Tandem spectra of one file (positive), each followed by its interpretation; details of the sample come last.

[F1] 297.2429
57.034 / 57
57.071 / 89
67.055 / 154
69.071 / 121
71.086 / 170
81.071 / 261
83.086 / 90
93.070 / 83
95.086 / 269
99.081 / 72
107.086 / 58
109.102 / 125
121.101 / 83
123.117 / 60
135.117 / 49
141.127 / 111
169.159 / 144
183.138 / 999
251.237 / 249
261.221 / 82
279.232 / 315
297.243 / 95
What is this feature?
Ion formula C18H33O3+; adduct and structure open. Confidence 1.00. Eluted at 300 s.
Peaks:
m/z 57.034 C3H5O+
m/z 57.071 C4H9+
m/z 67.055 C5H7+
m/z 69.071 C5H9+
m/z 71.086 C5H11+
m/z 81.071 C6H9+
m/z 83.086 C6H11+
m/z 93.070 C7H9+
m/z 95.086 C7H11+
m/z 99.081 C6H11O+ loss of C12H22O2
m/z 107.086 C8H11+ loss of C10H22O3
m/z 109.102 C8H13+ loss of C10H20O3
m/z 121.101 C9H13+ loss of C9H20O3
m/z 123.117 C9H15+ loss of C9H18O3
m/z 135.117 C10H15+ loss of C8H18O3
m/z 141.127 C9H17O+ loss of C9H16O2
m/z 169.159 C11H21O+ loss of C7H12O2
m/z 183.138 C11H19O2+ loss of C7H14O
m/z 251.237 C17H31O+ loss of CH2O2
m/z 261.221 C18H29O+ loss of 2 H2O
m/z 279.232 C18H31O2+ loss of H2O
m/z 297.243 C18H33O3+ precursor

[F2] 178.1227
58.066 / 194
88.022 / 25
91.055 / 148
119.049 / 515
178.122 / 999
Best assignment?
Ion formula C11H16NO+; adduct and structure open. Confidence 1.00. Eluted at 301 s.
Peaks:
m/z 58.066 C3H8N+ loss of C8H8O
m/z 91.055 C7H7+ loss of C4H9NO
m/z 119.049 C8H7O+ loss of C3H9N
m/z 178.122 C11H16NO+ precursor
Chance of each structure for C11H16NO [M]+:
(3-formylphenyl)methyl-trimethylazanium, C[N+](C)(C)Cc1cccc(C=O)c1 0.34
(2-formylphenyl)methyl-trimethylazanium, C[N+](C)(C)Cc1ccccc1C=O 0.27
trimethyl(phenacyl)azanium, C[N+](C)(C)CC(=O)c1ccccc1 0.16
(4-formylphenyl)methyl-trimethylazanium, C[N+](C)(C)Cc1ccc(C=O)cc1 0.04
not listed 0.19

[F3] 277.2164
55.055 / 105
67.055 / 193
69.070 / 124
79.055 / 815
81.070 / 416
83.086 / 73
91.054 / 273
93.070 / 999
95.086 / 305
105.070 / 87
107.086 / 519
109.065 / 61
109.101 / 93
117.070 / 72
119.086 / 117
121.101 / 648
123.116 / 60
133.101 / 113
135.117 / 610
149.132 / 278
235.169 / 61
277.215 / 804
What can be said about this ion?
Ion formula C18H29O2+; adduct and structure open. Confidence 1.00. Eluted at 302 s.
Peaks:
m/z 55.055 C4H7+
m/z 67.055 C5H7+
m/z 69.070 C5H9+
m/z 79.055 C6H7+ loss of C12H22O2
m/z 81.070 C6H9+ loss of C12H20O2
m/z 83.086 C6H11+ loss of C12H18O2
m/z 91.054 C7H7+ loss of C11H22O2
m/z 93.070 C7H9+ loss of C11H20O2
m/z 95.086 C7H11+ loss of C11H18O2
m/z 105.070 C8H9+ loss of C10H20O2
m/z 107.086 C8H11+ loss of C10H18O2
m/z 109.065 C7H9O+ loss of C11H20O
m/z 109.101 C8H13+ loss of C10H16O2
m/z 117.070 C9H9+ loss of C9H20O2
m/z 119.086 C9H11+ loss of C9H18O2
m/z 121.101 C9H13+ loss of C9H16O2
m/z 123.116 C9H15+ loss of C9H14O2
m/z 133.101 C10H13+ loss of C8H16O2
m/z 135.117 C10H15+ loss of C8H14O2
m/z 149.132 C11H17+ loss of C7H12O2
m/z 235.169 C15H23O2+ loss of C3H6
m/z 277.215 C18H29O2+ precursor

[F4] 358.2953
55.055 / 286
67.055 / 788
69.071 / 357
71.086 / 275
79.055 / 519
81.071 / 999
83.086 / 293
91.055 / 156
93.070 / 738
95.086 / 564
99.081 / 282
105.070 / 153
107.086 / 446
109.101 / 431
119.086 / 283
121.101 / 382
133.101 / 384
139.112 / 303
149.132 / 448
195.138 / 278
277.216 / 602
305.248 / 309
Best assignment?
Ion formula C20H40NO4+; adduct and structure open. Confidence 0.99. Eluted at 302 s.
Peaks:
m/z 55.055 C4H7+
m/z 67.055 C5H7+
m/z 69.071 C5H9+
m/z 71.086 C5H11+
m/z 79.055 C6H7+
m/z 81.071 C6H9+
m/z 83.086 C6H11+
m/z 91.055 C7H7+
m/z 93.070 C7H9+
m/z 95.086 C7H11+
m/z 99.081 C6H11O+
m/z 105.070 C8H9+
m/z 107.086 C8H11+
m/z 109.101 C8H13+
m/z 119.086 C9H11+
m/z 121.101 C9H13+
m/z 133.101 C10H13+
m/z 139.112 C9H15O+
m/z 149.132 C11H17+
m/z 195.138 C12H19O2+ loss of C8H21NO2
m/z 277.216 C18H29O2+ loss of C2H11NO2
m/z 305.248 C20H33O2+ loss of 2 H2O + NH3

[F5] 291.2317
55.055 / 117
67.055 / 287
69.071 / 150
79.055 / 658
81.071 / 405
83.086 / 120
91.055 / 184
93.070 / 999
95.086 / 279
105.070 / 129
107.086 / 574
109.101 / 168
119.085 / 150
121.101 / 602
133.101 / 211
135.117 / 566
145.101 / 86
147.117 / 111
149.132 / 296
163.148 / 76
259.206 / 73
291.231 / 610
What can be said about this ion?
Ion formula C19H31O2+; adduct and structure open. May be an in-source fragment. Confidence 1.00. Eluted at 303 s.
Peaks:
m/z 55.055 C4H7+
m/z 67.055 C5H7+
m/z 69.071 C5H9+
m/z 79.055 C6H7+
m/z 81.071 C6H9+
m/z 83.086 C6H11+
m/z 91.055 C7H7+
m/z 93.070 C7H9+ loss of C12H22O2
m/z 95.086 C7H11+ loss of C12H20O2
m/z 105.070 C8H9+ loss of C11H22O2
m/z 107.086 C8H11+ loss of C11H20O2
m/z 109.101 C8H13+ loss of C11H18O2
m/z 119.085 C9H11+ loss of C10H20O2
m/z 121.101 C9H13+ loss of C10H18O2
m/z 133.101 C10H13+ loss of C9H18O2
m/z 135.117 C10H15+ loss of C9H16O2
m/z 145.101 C11H13+ loss of C8H18O2
m/z 147.117 C11H15+ loss of C8H16O2
m/z 149.132 C11H17+ loss of C8H14O2
m/z 259.206 C18H27O+ loss of CH4O
m/z 291.231 C19H31O2+ precursor

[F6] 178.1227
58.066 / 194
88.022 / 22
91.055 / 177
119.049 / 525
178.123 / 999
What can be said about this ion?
Ion formula C11H16NO+; adduct and structure open. Class: Benzene and substituted derivatives. Confidence 1.00. Eluted at 304 s.
Peaks:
m/z 58.066 C3H8N+ loss of C8H8O
m/z 91.055 C7H7+ loss of C4H9NO
m/z 119.049 C8H7O+ loss of C3H9N
m/z 178.123 C11H16NO+ precursor
Chance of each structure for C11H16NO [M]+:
(3-formylphenyl)methyl-trimethylazanium, C[N+](C)(C)Cc1cccc(C=O)c1 0.34
(2-formylphenyl)methyl-trimethylazanium, C[N+](C)(C)Cc1ccccc1C=O 0.27
trimethyl(phenacyl)azanium, C[N+](C)(C)CC(=O)c1ccccc1 0.16
(4-formylphenyl)methyl-trimethylazanium, C[N+](C)(C)Cc1ccc(C=O)cc1 0.04
not listed 0.19

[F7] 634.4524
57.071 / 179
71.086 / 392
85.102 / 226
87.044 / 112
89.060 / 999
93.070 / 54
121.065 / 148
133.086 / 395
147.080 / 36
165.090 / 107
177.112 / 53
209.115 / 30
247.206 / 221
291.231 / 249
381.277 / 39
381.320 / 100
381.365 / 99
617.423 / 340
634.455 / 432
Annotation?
[M+NH4]+, C33H60O10, CCCCCCCCCc1ccc(OCCOCCOCCOCCOCCOCCOCCOCCOCCO)cc1, Nonoxynol-9 [level 2] A positional isomer or stereoisomer could give the same spectrum. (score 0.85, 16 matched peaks). Eluted at 307 s.
Peaks:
m/z 57.071 C4H9+
m/z 71.086 C5H11+
m/z 85.102 C6H13+
m/z 87.044 C4H7O2+
m/z 89.060 C4H9O2+
m/z 93.070 C7H9+
m/z 121.065 C8H9O+
m/z 133.086 C6H13O3+
m/z 147.080 C10H11O+
m/z 247.206 C17H27O+
m/z 291.231 C19H31O2+
m/z 634.455 C33H64NO10+ precursor

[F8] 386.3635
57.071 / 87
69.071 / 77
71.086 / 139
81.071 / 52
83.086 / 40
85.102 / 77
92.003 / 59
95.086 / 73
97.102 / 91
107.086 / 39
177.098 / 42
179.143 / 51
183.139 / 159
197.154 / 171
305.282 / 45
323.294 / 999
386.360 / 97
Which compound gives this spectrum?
Ion formula C23H48NO3+; adduct and structure open. Confidence 0.99. Eluted at 310 s.
Peaks:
m/z 57.071 C4H9+
m/z 69.071 C5H9+
m/z 71.086 C5H11+
m/z 81.071 C6H9+
m/z 83.086 C6H11+
m/z 85.102 C6H13+
m/z 95.086 C7H11+
m/z 97.102 C7H13+
m/z 179.143 C12H19O+
m/z 183.139 C11H19O2+
m/z 197.154 C12H21O2+ loss of C11H27NO
m/z 323.294 C21H39O2+ loss of C2H9NO
m/z 386.360 C23H48NO3+ precursor

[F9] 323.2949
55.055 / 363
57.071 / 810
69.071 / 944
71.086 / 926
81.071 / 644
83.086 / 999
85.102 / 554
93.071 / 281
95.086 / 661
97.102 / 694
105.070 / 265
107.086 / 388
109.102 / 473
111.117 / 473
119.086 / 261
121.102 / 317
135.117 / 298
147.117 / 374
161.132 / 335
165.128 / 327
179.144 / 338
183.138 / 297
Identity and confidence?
Ion formula C21H39O2+; adduct and structure open. Confidence 1.00. Eluted at 310 s.
Peaks:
m/z 55.055 C4H7+
m/z 57.071 C4H9+
m/z 69.071 C5H9+
m/z 71.086 C5H11+
m/z 81.071 C6H9+
m/z 83.086 C6H11+
m/z 85.102 C6H13+
m/z 93.071 C7H9+
m/z 95.086 C7H11+
m/z 97.102 C7H13+
m/z 105.070 C8H9+
m/z 107.086 C8H11+
m/z 109.102 C8H13+
m/z 111.117 C8H15+
m/z 119.086 C9H11+
m/z 121.102 C9H13+
m/z 135.117 C10H15+ loss of C11H24O2
m/z 147.117 C11H15+ loss of C10H24O2
m/z 161.132 C12H17+ loss of C9H22O2
m/z 165.128 C11H17O+ loss of C10H22O
m/z 179.144 C12H19O+ loss of C9H20O
m/z 183.138 C11H19O2+ loss of C10H20

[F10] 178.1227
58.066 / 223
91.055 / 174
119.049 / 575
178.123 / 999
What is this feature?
Ion formula C11H16NO+; adduct and structure open. Confidence 1.00. Eluted at 313 s.
Peaks:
m/z 58.066 C3H8N+ loss of C8H8O
m/z 91.055 C7H7+ loss of C4H9NO
m/z 119.049 C8H7O+ loss of C3H9N
m/z 178.123 C11H16NO+ precursor
Chance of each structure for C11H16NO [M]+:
(3-formylphenyl)methyl-trimethylazanium, C[N+](C)(C)Cc1cccc(C=O)c1 0.34
(2-formylphenyl)methyl-trimethylazanium, C[N+](C)(C)Cc1ccccc1C=O 0.27
trimethyl(phenacyl)azanium, C[N+](C)(C)CC(=O)c1ccccc1 0.16
(4-formylphenyl)methyl-trimethylazanium, C[N+](C)(C)Cc1ccc(C=O)cc1 0.04
not listed 0.19

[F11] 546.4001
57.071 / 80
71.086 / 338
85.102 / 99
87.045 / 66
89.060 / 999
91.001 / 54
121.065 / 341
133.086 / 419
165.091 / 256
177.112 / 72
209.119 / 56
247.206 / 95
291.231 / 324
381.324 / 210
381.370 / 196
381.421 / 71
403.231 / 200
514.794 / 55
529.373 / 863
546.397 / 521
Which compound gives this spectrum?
Level 4: C29H56NO8+. Eluted at 313 s.
Peaks:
m/z 57.071 C4H9+
m/z 71.086 C5H11+
m/z 85.102 C6H13+
m/z 87.045 C4H7O2+
m/z 121.065 C8H9O+
m/z 165.091 C10H13O2+
m/z 209.119 C12H17O3+
m/z 247.206 C17H27O+
m/z 529.373 C29H53O8+ loss of NH3
m/z 546.397 C29H56NO8+ precursor

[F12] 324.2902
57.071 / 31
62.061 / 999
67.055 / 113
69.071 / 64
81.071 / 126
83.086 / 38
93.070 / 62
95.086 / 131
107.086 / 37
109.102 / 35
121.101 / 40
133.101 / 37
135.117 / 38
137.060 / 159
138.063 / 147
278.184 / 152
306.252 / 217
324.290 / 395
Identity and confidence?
[M+H]+ of NAE 18:2, C20H37NO2 (rule-based lipid annotation). Eluted at 315 s.
Peaks:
m/z 62.061 C2H8NO+
m/z 67.055 C5H7+
m/z 69.071 C5H9+
m/z 81.071 C6H9+
m/z 93.070 C7H9+
m/z 95.086 C7H11+
m/z 121.101 C9H13+
m/z 137.060 C8H9O2+ loss of C12H29N
m/z 324.290 C20H38NO2+ precursor

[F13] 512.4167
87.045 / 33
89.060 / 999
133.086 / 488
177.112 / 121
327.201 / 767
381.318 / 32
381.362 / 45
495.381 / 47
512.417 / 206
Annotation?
Ion C26H58NO8+, likely [M+NH4]+ of C26H54O8; structure open. Class: Organooxygen compounds. Confidence 0.95. Eluted at 315 s.
Peaks:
m/z 89.060 C4H9O2+
m/z 133.086 C6H13O3+
m/z 177.112 C8H17O4+
m/z 327.201 C14H31O8+ loss of C12H27N
m/z 512.417 C26H58NO8+ precursor
Chance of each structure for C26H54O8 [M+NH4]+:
Dodecylheptaglycol, CCCCCCCCCCCCOCCOCCOCCOCCOCCOCCOCCO 0.30
CCCCCCCCCCC(C)OCCOCCOCCOCCOCCOCCOCCO (in silico) 0.05
not listed 0.65

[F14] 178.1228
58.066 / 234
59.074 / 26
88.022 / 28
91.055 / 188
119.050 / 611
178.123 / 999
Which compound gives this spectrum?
Ion formula C11H16NO+; adduct and structure open. Class: Benzene and substituted derivatives. Confidence 1.00. Eluted at 315 s.
Peaks:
m/z 58.066 C3H8N+ loss of C8H8O
m/z 91.055 C7H7+ loss of C4H9NO
m/z 119.050 C8H7O+ loss of C3H9N
m/z 178.123 C11H16NO+ precursor
Chance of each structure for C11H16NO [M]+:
(3-formylphenyl)methyl-trimethylazanium, C[N+](C)(C)Cc1cccc(C=O)c1 0.34
(2-formylphenyl)methyl-trimethylazanium, C[N+](C)(C)Cc1ccccc1C=O 0.27
trimethyl(phenacyl)azanium, C[N+](C)(C)CC(=O)c1ccccc1 0.16
(4-formylphenyl)methyl-trimethylazanium, C[N+](C)(C)Cc1ccc(C=O)cc1 0.04
not listed 0.19

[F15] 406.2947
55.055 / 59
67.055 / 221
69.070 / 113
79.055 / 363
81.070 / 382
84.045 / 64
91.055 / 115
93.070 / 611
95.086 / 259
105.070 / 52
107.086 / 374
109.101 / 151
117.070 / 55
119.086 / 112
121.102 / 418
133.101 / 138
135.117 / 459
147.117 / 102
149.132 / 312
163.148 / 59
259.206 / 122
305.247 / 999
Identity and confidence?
Ion formula C24H40NO4+; adduct and structure open. Confidence 0.91. Eluted at 317 s.
Peaks:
m/z 55.055 C4H7+
m/z 67.055 C5H7+
m/z 69.070 C5H9+
m/z 79.055 C6H7+
m/z 81.070 C6H9+
m/z 84.045 C4H6NO+
m/z 91.055 C7H7+
m/z 93.070 C7H9+
m/z 95.086 C7H11+
m/z 105.070 C8H9+
m/z 107.086 C8H11+
m/z 109.101 C8H13+
m/z 117.070 C9H9+
m/z 119.086 C9H11+
m/z 121.102 C9H13+
m/z 133.101 C10H13+
m/z 135.117 C10H15+
m/z 147.117 C11H15+
m/z 149.132 C11H17+
m/z 163.148 C12H19+
m/z 259.206 C18H27O+ loss of C6H13NO3
m/z 305.247 C20H33O2+ loss of C4H7NO2

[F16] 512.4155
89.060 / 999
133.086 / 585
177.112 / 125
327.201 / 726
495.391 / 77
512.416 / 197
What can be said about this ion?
Ion C26H58NO8+, likely [M+NH4]+ of C26H54O8; structure open. Confidence 0.96. Eluted at 317 s.
Peaks:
m/z 89.060 C4H9O2+
m/z 133.086 C6H13O3+
m/z 177.112 C8H17O4+
m/z 327.201 C14H31O8+ loss of C12H27N
m/z 495.391 C26H55O8+ loss of NH3
m/z 512.416 C26H58NO8+ precursor
Chance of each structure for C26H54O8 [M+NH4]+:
Dodecylheptaglycol, CCCCCCCCCCCCOCCOCCOCCOCCOCCOCCOCCO 0.30
CCCCCCCCCCC(C)OCCOCCOCCOCCOCCOCCOCCO (in silico) 0.05
not listed 0.65

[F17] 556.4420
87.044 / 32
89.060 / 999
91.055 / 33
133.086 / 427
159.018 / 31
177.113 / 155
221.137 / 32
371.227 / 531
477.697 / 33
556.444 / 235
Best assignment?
Ion C28H62NO9+, likely [M+NH4]+ of C28H58O9; structure open. Class: Organooxygen compounds. Confidence 0.98. Eluted at 318 s.
Peaks:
m/z 89.060 C4H9O2+
m/z 133.086 C6H13O3+
m/z 177.113 C8H17O4+
m/z 371.227 C16H35O9+ loss of C12H27N
m/z 556.444 C28H62NO9+ precursor
Chance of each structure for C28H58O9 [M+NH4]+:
Octaethylene glycol monododecyl ether, CCCCCCCCCCCCOCCOCCOCCOCCOCCOCCOCCOCCO 0.54
not listed 0.46

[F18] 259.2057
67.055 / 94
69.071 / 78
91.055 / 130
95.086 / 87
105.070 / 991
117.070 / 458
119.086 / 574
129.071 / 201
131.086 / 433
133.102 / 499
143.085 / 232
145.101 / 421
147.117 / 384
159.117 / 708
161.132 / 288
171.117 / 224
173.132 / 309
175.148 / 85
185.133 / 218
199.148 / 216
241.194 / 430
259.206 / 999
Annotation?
Ion formula C18H27O+; adduct and structure open. Confidence 1.00. Eluted at 319 s.
Peaks:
m/z 67.055 C5H7+ loss of C13H20O
m/z 69.071 C5H9+ loss of C13H18O
m/z 91.055 C7H7+ loss of C11H20O
m/z 95.086 C7H11+ loss of C11H16O
m/z 105.070 C8H9+ loss of C10H18O
m/z 117.070 C9H9+ loss of C9H18O
m/z 119.086 C9H11+ loss of C9H16O
m/z 129.071 C10H9+ loss of C8H18O
m/z 131.086 C10H11+ loss of C8H16O
m/z 133.102 C10H13+ loss of C8H14O
m/z 143.085 C11H11+ loss of C7H16O
m/z 145.101 C11H13+ loss of C7H14O
m/z 147.117 C11H15+ loss of C7H12O
m/z 159.117 C12H15+ loss of C6H12O
m/z 171.117 C13H15+ loss of C5H12O
m/z 173.132 C13H17+ loss of C5H10O
m/z 175.148 C13H19+ loss of C5H8O
m/z 185.133 C14H17+ loss of C4H10O
m/z 259.206 C18H27O+ precursor

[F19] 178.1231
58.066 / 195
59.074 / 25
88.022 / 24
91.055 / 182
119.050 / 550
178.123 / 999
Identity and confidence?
Ion formula C11H16NO+; adduct and structure open. Confidence 1.00. Eluted at 320 s.
Peaks:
m/z 58.066 C3H8N+ loss of C8H8O
m/z 91.055 C7H7+ loss of C4H9NO
m/z 119.050 C8H7O+ loss of C3H9N
m/z 178.123 C11H16NO+ precursor
Chance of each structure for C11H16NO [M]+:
(3-formylphenyl)methyl-trimethylazanium, C[N+](C)(C)Cc1cccc(C=O)c1 0.34
(2-formylphenyl)methyl-trimethylazanium, C[N+](C)(C)Cc1ccccc1C=O 0.27
trimethyl(phenacyl)azanium, C[N+](C)(C)CC(=O)c1ccccc1 0.16
(4-formylphenyl)methyl-trimethylazanium, C[N+](C)(C)Cc1ccc(C=O)cc1 0.04
not listed 0.19

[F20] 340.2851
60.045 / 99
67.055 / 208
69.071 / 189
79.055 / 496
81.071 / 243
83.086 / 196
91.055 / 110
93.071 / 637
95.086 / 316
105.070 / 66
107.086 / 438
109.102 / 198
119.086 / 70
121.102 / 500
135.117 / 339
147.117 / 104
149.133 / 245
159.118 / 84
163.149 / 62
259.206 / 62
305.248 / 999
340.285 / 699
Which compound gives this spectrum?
Ion C20H38NO3+, likely [M+NH4]+ of C20H34O3; structure open. Confidence 0.83. Eluted at 320 s.
Peaks:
m/z 67.055 C5H7+
m/z 69.071 C5H9+
m/z 79.055 C6H7+
m/z 81.071 C6H9+
m/z 83.086 C6H11+
m/z 91.055 C7H7+
m/z 93.071 C7H9+
m/z 95.086 C7H11+
m/z 105.070 C8H9+
m/z 107.086 C8H11+
m/z 109.102 C8H13+
m/z 119.086 C9H11+
m/z 121.102 C9H13+
m/z 135.117 C10H15+
m/z 147.117 C11H15+ loss of C9H23NO3
m/z 149.133 C11H17+ loss of C9H21NO3
m/z 159.118 C12H15+ loss of C8H23NO3
m/z 163.149 C12H19+ loss of C8H19NO3
m/z 259.206 C18H27O+ loss of C2H11NO2
m/z 305.248 C20H33O2+ loss of H2O + NH3
m/z 340.285 C20H38NO3+ precursor

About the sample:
Organism: Berberis julianae
Acquired on: Q Exactive
Study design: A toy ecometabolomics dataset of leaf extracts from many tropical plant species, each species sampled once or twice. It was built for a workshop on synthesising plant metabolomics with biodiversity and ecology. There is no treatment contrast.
Sample: method: Q Exactive, reverse phase C18, ESI positive; material: leaves; extract: ethyl acetate (100%)
Data set: sdiv ecometabolomics toydataset
Keywords: ecometabolomics
